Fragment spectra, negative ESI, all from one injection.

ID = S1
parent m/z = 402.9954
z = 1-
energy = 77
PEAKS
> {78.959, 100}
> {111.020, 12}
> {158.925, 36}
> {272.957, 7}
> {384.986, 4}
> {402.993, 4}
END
Fragment formulas: 272.957 C5H7O9P2-, 111.020 C4H3N2O2-, 78.959 O3P-. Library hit: Uridine 5'-diphosphate; C9H14N2O12P2; [M-H]-; O=c1ccn(C2OC(COP(=O)(O)OP(=O)(O)O)C(O)C2O)c(=O)[nH]1. Class: Nucleosides, nucleotides, and analogues / Pyrimidine nucleotides. Retention 794 s.

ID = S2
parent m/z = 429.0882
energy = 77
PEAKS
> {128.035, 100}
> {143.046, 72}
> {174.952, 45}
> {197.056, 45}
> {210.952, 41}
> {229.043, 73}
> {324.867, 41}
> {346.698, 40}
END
No annotation. Retention 840 s.

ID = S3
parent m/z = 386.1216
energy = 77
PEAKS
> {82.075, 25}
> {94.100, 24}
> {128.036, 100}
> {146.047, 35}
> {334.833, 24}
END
No confident match or formula. Retention 840 s.

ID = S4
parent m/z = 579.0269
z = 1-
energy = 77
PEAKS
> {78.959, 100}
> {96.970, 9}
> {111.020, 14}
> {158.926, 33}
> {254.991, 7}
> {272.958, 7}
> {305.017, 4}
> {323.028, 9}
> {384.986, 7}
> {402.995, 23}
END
Assigned ions: 402.995 C9H13N2O12P2-, 111.020 C4H3N2O2-, 78.959 O3P-. Neutral formula C15H22N2O18P2 ([M-H]-); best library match Uridine 5'-diphosphoglucuronic acid, SMILES O=C(O)C1OC(OP(=O)(O)OP(=O)(O)OCC2OC(n3ccc(O)nc3=O)C(O)C2O)C(O)C(O)C1O. Isomers are not excluded. (Nucleosides, nucleotides, and analogues / Pyrimidine nucleotides). Retention 890 s.

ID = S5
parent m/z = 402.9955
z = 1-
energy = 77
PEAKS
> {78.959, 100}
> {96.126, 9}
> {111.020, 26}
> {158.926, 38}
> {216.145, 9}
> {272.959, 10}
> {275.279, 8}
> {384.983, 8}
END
Marker ions: 78.959 metaphosphate. C9H14N2O12P2, seen as [M-H]-. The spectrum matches Uridine 5'-diphosphate, O=c1ccn(C2OC(COP(=O)(O)OP(=O)(O)O)C(O)C2O)c(=O)[nH]1 (MSI level 2). Belongs to Nucleosides, nucleotides, and analogues / Pyrimidine nucleotides. May be an in-source fragment of S4. Retention 892 s.

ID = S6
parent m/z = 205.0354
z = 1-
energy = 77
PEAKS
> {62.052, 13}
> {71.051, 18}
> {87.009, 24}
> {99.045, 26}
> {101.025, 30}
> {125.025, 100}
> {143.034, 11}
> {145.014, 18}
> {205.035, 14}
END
The ion is C7H9O7-. Class: Carboxylic acids and derivatives. Estimated probability 1.00. Retention 908 s.

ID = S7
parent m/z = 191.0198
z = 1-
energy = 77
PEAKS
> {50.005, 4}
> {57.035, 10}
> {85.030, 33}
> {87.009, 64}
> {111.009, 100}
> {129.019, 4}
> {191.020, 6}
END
Fragment formulas: 111.009 C5H3O3-, 87.009 C3H3O3-, 85.030 C4H5O2-, 57.035 C3H5O-. Putatively Citric acid (C6H8O7, [M-H]-): O=C(O)CC(O)(CC(=O)O)C(=O)O Stereochemistry is not determined. Compound class: Organic acids and derivatives > Carboxylic acids and derivatives. Retention 910 s.

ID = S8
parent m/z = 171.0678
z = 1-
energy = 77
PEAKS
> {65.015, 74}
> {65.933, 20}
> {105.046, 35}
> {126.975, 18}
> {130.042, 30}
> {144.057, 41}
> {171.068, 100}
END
Fragment formulas: 144.057 C8H6N3-, 130.042 C7H4N3-, 105.046 C6H5N2-, 65.015 C3HN2-. Ion C9H7N4-, likely [M-H]- of C9H8N4; structure open. Estimated probability 0.95. Retention 1164 s.
Possible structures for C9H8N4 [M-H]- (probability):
2,2-dimethylpropane-1,1,3,3-tetracarbonitrile, CC(C)(C(C#N)C#N)C(C#N)C#N, p=15%
2-ethylpropane-1,1,3,3-tetracarbonitrile, CCC(C(C#N)C#N)C(C#N)C#N, p=15%
none of these, p=70%

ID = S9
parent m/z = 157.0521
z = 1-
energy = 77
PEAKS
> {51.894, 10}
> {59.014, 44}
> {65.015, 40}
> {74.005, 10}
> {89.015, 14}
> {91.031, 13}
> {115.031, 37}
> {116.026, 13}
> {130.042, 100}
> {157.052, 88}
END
Fragment formulas: 130.042 C7H4N3-, 65.015 C3HN2-. Ion C8H5N4-, likely [M-H]- of C8H6N4; structure open. Estimated probability 0.91. Retention 1192 s.
Possible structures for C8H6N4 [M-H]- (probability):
[3-(cyanoamino)phenyl]cyanamide, N#CNc1cccc(NC#N)c1, p=6%
[2-(cyanoamino)phenyl]cyanamide, N#CNc1ccccc1NC#N, p=6%
quinoxaline-2,3-diimine, N=C1N=c2ccccc2=NC1=N, p=5%
[4-(cyanoamino)phenyl]cyanamide, N#CNc1ccc(NC#N)cc1, p=4%
none of these, p=79%

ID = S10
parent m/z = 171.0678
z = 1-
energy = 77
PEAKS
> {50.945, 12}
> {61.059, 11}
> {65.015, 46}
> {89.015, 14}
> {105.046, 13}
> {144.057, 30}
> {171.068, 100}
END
Fragment formulas: 144.057 C8H6N3-, 105.046 C6H5N2-, 65.015 C3HN2-. The ion is C9H7N4-. Estimated probability 1.00. Retention 1195 s.

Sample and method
Organism: Escherichia coli
Mass spectrometer: Thermo Orbitrap Exploris 240
Sample: strain: clinical isolate; time: 4 h; dose: 4x MIC; material: bacterial cell pellet
Title: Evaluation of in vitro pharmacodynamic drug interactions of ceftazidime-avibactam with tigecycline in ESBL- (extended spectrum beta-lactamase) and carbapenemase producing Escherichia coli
